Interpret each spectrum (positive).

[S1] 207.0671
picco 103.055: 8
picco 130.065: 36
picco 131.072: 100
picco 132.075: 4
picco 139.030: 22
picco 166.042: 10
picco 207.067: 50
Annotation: C11H12ClN2+; most likely C11H11ClN2 as [M+H]+. No structure assigned. Likely class: Azoles. Eluted at 3.5 min.
Peaks: m/z 103.055 C8H7+ (loss of C3H5ClN2); m/z 130.065 C9H8N+ (loss of C2H4ClN); m/z 139.030 C8H8Cl+ (loss of C3H4N2); m/z 166.042 C9H9ClN+ (loss of C2H3N); m/z 207.067 C11H12ClN2+ precursor
Structure candidates for C11H11ClN2 [M+H]+, most likely first: 0.17 4-(4-chlorophenyl)-2,5-dimethyl-1H-imidazole, Cc1nc(-c2ccc(Cl)cc2)c(C)[nH]1; 0.10 4-(3-chlorophenyl)-2,5-dimethyl-1H-imidazole, Cc1nc(-c2cccc(Cl)c2)c(C)[nH]1; 0.73 none of these

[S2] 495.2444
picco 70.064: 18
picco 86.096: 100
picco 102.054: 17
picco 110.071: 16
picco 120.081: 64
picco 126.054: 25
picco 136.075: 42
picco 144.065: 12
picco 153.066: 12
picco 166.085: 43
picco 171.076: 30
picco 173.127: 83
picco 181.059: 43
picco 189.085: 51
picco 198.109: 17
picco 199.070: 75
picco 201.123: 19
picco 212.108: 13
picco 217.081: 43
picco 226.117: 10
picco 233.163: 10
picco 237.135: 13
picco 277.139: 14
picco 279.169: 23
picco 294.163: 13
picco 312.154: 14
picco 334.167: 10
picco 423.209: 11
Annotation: C23H35N4O8+; most likely C23H34N4O8 as [M+H]+. No structure assigned. Likely class: Polypeptides. Eluted at 3.5 min.
Peaks: m/z 70.064 C4H8N+; m/z 86.096 C5H12N+; m/z 102.054 C4H8NO2+; m/z 110.071 C5H8N3+; m/z 120.081 C8H10N+; m/z 126.054 C6H8NO2+; m/z 136.075 C8H10NO+; m/z 144.065 C6H10NO3+; m/z 153.066 C7H9N2O2+; m/z 166.085 C9H12NO2+; m/z 171.076 C7H11N2O3+; m/z 173.127 C8H17N2O2+; m/z 181.059 C8H9N2O3+; m/z 189.085 C7H13N2O4+; m/z 198.109 C5H16N3O5+; m/z 199.070 C8H11N2O4+; m/z 201.123 C9H17N2O3+; m/z 212.108 C14H14NO+; m/z 217.081 C8H13N2O5+; m/z 226.117 C10H16N3O3+; m/z 233.163 C14H21N2O+; m/z 237.135 C11H17N4O2+; m/z 277.139 C11H21N2O6+; m/z 279.169 C15H23N2O3+; m/z 294.163 C11H24N3O6+; m/z 312.154 C14H22N3O5+ (loss of C9H13NO3); m/z 423.209 C21H31N2O7+ (loss of C2H4N2O)
Structure candidates for C23H34N4O8 [M+H]+, most likely first: 0.20 CC(C)CC(NC(=O)C(CO)NC(=O)C(N)CCC(=O)O)C(=O)NC(Cc1ccccc1)C(=O)O (in silico); 0.80 none of these

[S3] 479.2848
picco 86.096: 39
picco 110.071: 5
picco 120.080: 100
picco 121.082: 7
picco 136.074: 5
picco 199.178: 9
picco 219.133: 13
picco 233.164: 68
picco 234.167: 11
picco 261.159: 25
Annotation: The ion is C24H39N4O6+. Likely class: Polypeptides. Eluted at 3.6 min.
Peaks: m/z 86.096 C5H12N+; m/z 110.071 C5H8N3+; m/z 120.080 C8H10N+; m/z 136.074 C8H10NO+; m/z 199.178 C11H23N2O+; m/z 219.133 C9H19N2O4+; m/z 233.164 C14H21N2O+; m/z 261.159 C15H21N2O2+

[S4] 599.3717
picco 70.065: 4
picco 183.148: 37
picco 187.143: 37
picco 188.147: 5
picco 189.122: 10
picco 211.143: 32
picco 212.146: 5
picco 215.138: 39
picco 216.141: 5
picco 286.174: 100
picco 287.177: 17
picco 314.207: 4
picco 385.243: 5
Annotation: C28H51N6O8+; most likely C28H50N6O8 as [M+H]+. No structure assigned. Likely class: Polypeptides. Eluted at 3.6 min.
Peaks: m/z 70.065 C4H8N+; m/z 183.148 C10H19N2O+; m/z 187.143 C9H19N2O2+; m/z 189.122 C8H17N2O3+; m/z 211.143 C11H19N2O2+; m/z 215.138 C10H19N2O3+; m/z 286.174 C13H24N3O4+; m/z 314.207 C15H28N3O4+; m/z 385.243 C18H33N4O5+

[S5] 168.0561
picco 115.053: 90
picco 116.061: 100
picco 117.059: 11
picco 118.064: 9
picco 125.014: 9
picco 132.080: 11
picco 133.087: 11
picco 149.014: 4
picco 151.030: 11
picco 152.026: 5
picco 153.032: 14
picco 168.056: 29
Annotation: The ion is C9H11ClN+. Likely class: Benzene and substituted derivatives. Possibly formed in the source. Eluted at 3.7 min.
Peaks: m/z 125.014 C7H6Cl+ (loss of C2H5N); m/z 132.080 C9H10N+ (loss of HCl); m/z 151.030 C9H8Cl+ (loss of NH3); m/z 152.026 C8H7ClN+ (loss of CH4); m/z 168.056 C9H11ClN+ precursor

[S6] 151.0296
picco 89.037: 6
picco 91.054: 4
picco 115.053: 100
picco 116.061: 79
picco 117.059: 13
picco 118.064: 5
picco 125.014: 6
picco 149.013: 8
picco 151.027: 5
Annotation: The ion is C9H8Cl+. Eluted at 3.7 min.
Peaks: m/z 89.037 C7H5+ (loss of C2H3Cl); m/z 91.054 C7H7+ (loss of C2HCl); m/z 115.053 C9H7+ (loss of HCl); m/z 125.014 C7H6Cl+ (loss of C2H2)

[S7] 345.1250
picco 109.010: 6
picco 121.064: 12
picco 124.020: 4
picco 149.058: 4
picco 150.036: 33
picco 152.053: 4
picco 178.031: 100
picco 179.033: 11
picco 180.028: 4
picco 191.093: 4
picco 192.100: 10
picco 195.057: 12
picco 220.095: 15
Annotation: C18H21N2O3S+; most likely C18H20N2O3S as [M+H]+. No structure assigned. Eluted at 3.9 min.
Peaks: m/z 109.010 C6H5S+; m/z 121.064 C8H9O+; m/z 124.020 C6H6NS+; m/z 149.058 C9H9O2+ (loss of C9H12N2OS); m/z 150.036 C8H8NS+ (loss of C10H13NO3); m/z 152.053 C8H10NS+ (loss of C10H11NO3); m/z 178.031 C9H8NOS+ (loss of C9H13NO2); m/z 192.100 C11H14NO2+ (loss of C7H7NOS); m/z 195.057 C9H11N2OS+ (loss of C9H10O2); m/z 220.095 C12H14NO3+ (loss of C6H7NS)
Structure candidates for C18H20N2O3S [M+H]+, most likely first: 0.22 COc1ccc(C2Sc3ccccc3N(CCN)C(=O)C2O)cc1 (in silico); 0.78 none of these

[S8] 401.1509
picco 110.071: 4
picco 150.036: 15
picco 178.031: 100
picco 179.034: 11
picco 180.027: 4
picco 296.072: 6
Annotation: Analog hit: Diltiazem | COc1ccc(C2Sc3ccccc3N(CCN(C)C)C(=O)C2OC(C)=O)cc1 | [M+H]+ | delta -14.0157 | -CH2. Likely C21H24N2O4S, observed as [M+H]+. The link is tentative. Eluted at 3.9 min.
Peaks: m/z 150.036 C8H8NS+; m/z 178.031 C9H8NOS+; m/z 296.072 C17H14NO2S+ (loss of C4H11NO2)

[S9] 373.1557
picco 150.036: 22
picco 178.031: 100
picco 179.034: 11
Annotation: Level 2: Desacetyldiltiazem | C20H24N2O3S | [M+H]+ | COc1ccc(C2Sc3ccccc3N(CCN(C)C)C(=O)C2O)cc1. Eluted at 4.0 min.
Peaks: m/z 150.036 C8H8NS+; m/z 178.031 C9H8NOS+ (loss of C11H17NO2)

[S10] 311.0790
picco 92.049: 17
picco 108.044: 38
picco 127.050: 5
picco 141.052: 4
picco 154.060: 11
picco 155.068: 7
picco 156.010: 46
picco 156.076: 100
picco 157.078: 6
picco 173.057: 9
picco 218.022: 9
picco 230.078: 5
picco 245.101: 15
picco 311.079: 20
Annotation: Level 2: Sulfadimethoxine | C12H14N4O4S | [M+H]+ | O(C)c1nc(NS(=O)(=O)c2ccc(N)cc2)cc(OC)n1 Alternative with the same formula: Sulfadoxine (COc1ncnc(NS(=O)(=O)c2ccc(N)cc2)c1OC). Eluted at 4.0 min.
Peaks: m/z 92.049 C6H6N+; m/z 108.044 C6H6NO+; m/z 127.050 C5H7N2O2+ (loss of C7H8N2O2S); m/z 154.060 C6H8N3O2+ (loss of C6H7NO2S); m/z 156.010 C6H6NO2S+ (loss of C6H9N3O2); m/z 156.076 C6H10N3O2+ (loss of C6H5NO2S); m/z 218.022 C6H8N3O4S+ (loss of C6H7N); m/z 245.101 C12H13N4O2+ (loss of H2O2S); m/z 311.079 C12H15N4O4S+ precursor

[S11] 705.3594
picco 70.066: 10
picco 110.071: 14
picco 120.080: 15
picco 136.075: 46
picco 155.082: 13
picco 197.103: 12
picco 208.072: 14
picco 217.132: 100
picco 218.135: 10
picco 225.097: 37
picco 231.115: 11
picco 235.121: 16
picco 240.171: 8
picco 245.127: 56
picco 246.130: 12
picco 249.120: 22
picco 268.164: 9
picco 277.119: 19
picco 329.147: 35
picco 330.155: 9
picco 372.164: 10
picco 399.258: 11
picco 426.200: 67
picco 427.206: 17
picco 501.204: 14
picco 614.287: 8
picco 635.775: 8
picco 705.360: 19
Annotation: No confident match or formula. Eluted at 4.0 min.

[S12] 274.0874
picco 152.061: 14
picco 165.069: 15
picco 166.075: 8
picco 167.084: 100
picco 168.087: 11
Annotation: The ion is C15H16NO2S+. Eluted at 4.1 min.
Peaks: m/z 165.069 C13H9+ (loss of C2H7NO2S); m/z 167.084 C13H11+ (loss of C2H5NO2S)

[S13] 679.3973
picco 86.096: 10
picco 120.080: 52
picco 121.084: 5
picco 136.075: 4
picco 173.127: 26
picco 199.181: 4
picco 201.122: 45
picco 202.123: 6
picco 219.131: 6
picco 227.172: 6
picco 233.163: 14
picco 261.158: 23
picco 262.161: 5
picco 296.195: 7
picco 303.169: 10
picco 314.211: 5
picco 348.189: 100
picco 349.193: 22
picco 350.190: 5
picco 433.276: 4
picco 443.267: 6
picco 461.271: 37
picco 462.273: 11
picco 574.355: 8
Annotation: C33H55N6O9+; most likely C33H54N6O9 as [M+H]+. No structure assigned. Likely class: Polypeptides. Eluted at 4.2 min.
Peaks: m/z 86.096 C5H12N+; m/z 120.080 C8H10N+; m/z 136.075 C8H10NO+; m/z 173.127 C8H17N2O2+; m/z 199.181 C11H23N2O+; m/z 201.122 C9H17N2O3+; m/z 261.158 C15H21N2O2+; m/z 296.195 C15H26N3O3+; m/z 303.169 C17H23N2O3+; m/z 314.211 C20H28NO2+; m/z 574.355 C30H48N5O6+ (loss of C3H7NO3)

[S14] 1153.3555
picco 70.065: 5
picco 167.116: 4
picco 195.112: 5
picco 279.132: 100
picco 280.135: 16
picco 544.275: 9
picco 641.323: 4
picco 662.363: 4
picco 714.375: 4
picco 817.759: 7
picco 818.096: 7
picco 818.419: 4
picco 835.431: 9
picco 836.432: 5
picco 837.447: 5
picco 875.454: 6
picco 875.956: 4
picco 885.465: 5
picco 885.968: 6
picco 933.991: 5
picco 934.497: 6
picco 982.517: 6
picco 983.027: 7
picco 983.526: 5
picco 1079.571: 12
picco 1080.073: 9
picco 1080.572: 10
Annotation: Unassigned. Eluted at 4.3 min.

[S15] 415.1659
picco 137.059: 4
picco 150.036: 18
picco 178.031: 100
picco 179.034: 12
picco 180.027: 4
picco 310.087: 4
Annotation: Level 2: Diltiazem | C22H26N2O4S | [M+H]+ | CC(=O)OC1C(=O)N(CCN(C)C)c2ccccc2SC1c1ccc(OC)cc1. Eluted at 4.4 min.
Peaks: m/z 137.059 C8H9O2+; m/z 150.036 C8H8NS+; m/z 178.031 C9H8NOS+; m/z 180.027 C8H6NO4+; m/z 310.087 C18H16NO2S+ (loss of C4H11NO2)

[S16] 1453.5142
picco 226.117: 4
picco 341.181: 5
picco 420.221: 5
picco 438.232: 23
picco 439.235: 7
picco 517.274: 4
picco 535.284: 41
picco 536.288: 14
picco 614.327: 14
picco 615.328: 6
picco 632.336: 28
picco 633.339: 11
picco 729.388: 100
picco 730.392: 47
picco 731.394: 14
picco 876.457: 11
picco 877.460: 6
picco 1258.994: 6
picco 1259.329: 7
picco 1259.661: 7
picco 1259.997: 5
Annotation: No confident match or formula. Eluted at 4.4 min.

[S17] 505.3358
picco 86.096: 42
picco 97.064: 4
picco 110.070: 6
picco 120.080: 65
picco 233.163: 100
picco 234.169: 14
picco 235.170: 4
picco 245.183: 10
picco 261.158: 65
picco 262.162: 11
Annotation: C27H45N4O5+; most likely C27H44N4O5 as [M+H]+. No structure assigned. Eluted at 4.5 min.
Peaks: m/z 86.096 C5H12N+; m/z 97.064 C6H9O+; m/z 110.070 C5H8N3+; m/z 120.080 C8H10N+; m/z 233.163 C14H21N2O+; m/z 245.183 C12H25N2O3+; m/z 261.158 C15H21N2O2+

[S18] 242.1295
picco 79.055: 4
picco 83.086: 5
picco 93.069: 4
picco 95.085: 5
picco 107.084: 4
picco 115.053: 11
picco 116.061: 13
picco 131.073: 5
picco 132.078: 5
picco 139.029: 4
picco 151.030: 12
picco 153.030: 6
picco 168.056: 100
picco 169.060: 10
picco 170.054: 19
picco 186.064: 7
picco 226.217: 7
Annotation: threo-Dihydrobupropion, CC(NC(C)(C)C)C(O)c1cccc(Cl)c1 or a close isomer (C13H20ClNO, [M+H]+). Likely class: Benzene and substituted derivatives. Eluted at 4.8 min.
Peaks: m/z 79.055 C6H7+ (loss of C7H14ClNO); m/z 83.086 C6H11+ (loss of C7H10ClNO); m/z 93.069 C7H9+ (loss of C6H12ClNO); m/z 95.085 C7H11+ (loss of C6H10ClNO); m/z 107.084 C8H11+ (loss of C5H10ClNO); m/z 115.053 C9H7+ (loss of C4H14ClNO); m/z 139.029 C8H8Cl+ (loss of C5H13NO); m/z 168.056 C9H11ClN+ (loss of C4H10O)
Structure candidates for C13H20ClNO [M+H]+, most likely first: 0.46 threo-Dihydrobupropion, CC(NC(C)(C)C)C(O)c1cccc(Cl)c1; 0.54 none of these

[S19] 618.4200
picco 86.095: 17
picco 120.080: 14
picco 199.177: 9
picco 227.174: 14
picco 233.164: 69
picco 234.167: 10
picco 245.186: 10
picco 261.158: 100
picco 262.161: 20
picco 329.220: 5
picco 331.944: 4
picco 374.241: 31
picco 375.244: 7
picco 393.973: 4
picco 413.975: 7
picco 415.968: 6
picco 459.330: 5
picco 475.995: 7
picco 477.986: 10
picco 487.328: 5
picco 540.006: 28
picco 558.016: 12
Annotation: C33H56N5O6+; most likely C33H55N5O6 as [M+H]+. No structure assigned. Eluted at 4.9 min.
Peaks: m/z 86.095 C5H12N+; m/z 120.080 C8H10N+; m/z 227.174 C12H23N2O2+; m/z 233.164 C14H21N2O+; m/z 245.186 C12H25N2O3+; m/z 261.158 C15H21N2O2+; m/z 329.220 C20H29N2O2+; m/z 459.330 C26H43N4O3+ (loss of C7H13NO3)

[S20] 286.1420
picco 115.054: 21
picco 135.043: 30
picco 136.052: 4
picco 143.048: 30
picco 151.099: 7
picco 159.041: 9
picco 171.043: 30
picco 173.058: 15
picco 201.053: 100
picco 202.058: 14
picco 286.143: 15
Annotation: Piperine, C17H19NO3, [M+H]+, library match (level 2). SMILES O=C(C=CC=Cc1ccc2c(c1)OCO2)N1CCCCC1. Eluted at 5.6 min.
Peaks: m/z 115.054 C9H7+ (loss of C8H13NO3); m/z 135.043 C8H7O2+ (loss of C9H13NO); m/z 143.048 C10H7O+ (loss of C7H13NO2); m/z 171.043 C11H7O2+ (loss of C6H13NO); m/z 173.058 C11H9O2+ (piece *C=CC=Cc1ccc2c(c1)OCO2); m/z 201.053 C12H9O3+ (piece *C(=O)C=CC=Cc1ccc2c(c1)OCO2); m/z 286.143 C17H20NO3+ precursor

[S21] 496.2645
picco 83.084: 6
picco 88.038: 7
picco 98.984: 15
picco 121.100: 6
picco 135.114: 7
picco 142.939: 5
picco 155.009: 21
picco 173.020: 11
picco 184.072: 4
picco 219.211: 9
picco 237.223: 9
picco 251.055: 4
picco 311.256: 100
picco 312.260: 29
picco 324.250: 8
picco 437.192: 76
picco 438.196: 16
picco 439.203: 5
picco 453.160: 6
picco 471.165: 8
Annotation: The ion is C22H43NO9P+. Eluted at 6.1 min.
Peaks: m/z 83.084 C6H11+; m/z 88.038 C3H6NO2+; m/z 98.984 H4O4P+; m/z 121.100 C9H13+; m/z 155.009 C3H8O5P+; m/z 173.020 C3H10O6P+; m/z 184.072 C5H15NO4P+; m/z 219.211 C16H27+; m/z 251.055 C12H11O6+; m/z 311.256 C19H35O3+ (loss of C3H8NO6P); m/z 324.250 C19H34NO3+ (loss of C3H9O6P); m/z 437.192 C19H34O9P+ (loss of C3H9N)

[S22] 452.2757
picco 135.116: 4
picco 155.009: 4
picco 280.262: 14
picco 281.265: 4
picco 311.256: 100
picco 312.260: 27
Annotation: Fragments are those of a lysophosphatidylethanolamine. Mass fits LPE 16:1, C21H42NO7P, as [M+H]+. Double-bond position and branching are not determined. Eluted at 6.1 min.
Peaks: m/z 135.116 C10H15+; m/z 155.009 C3H8O5P+; m/z 280.262 C18H34NO+ (loss of C3H9O6P); m/z 311.256 C19H35O3+ (loss of C2H8NO4P)

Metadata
Species: Homo sapiens
MS platform: maXis
Material: saliva
Time: time point 4
Extract: methanol
Study: SEED - Saliva Metabolomics
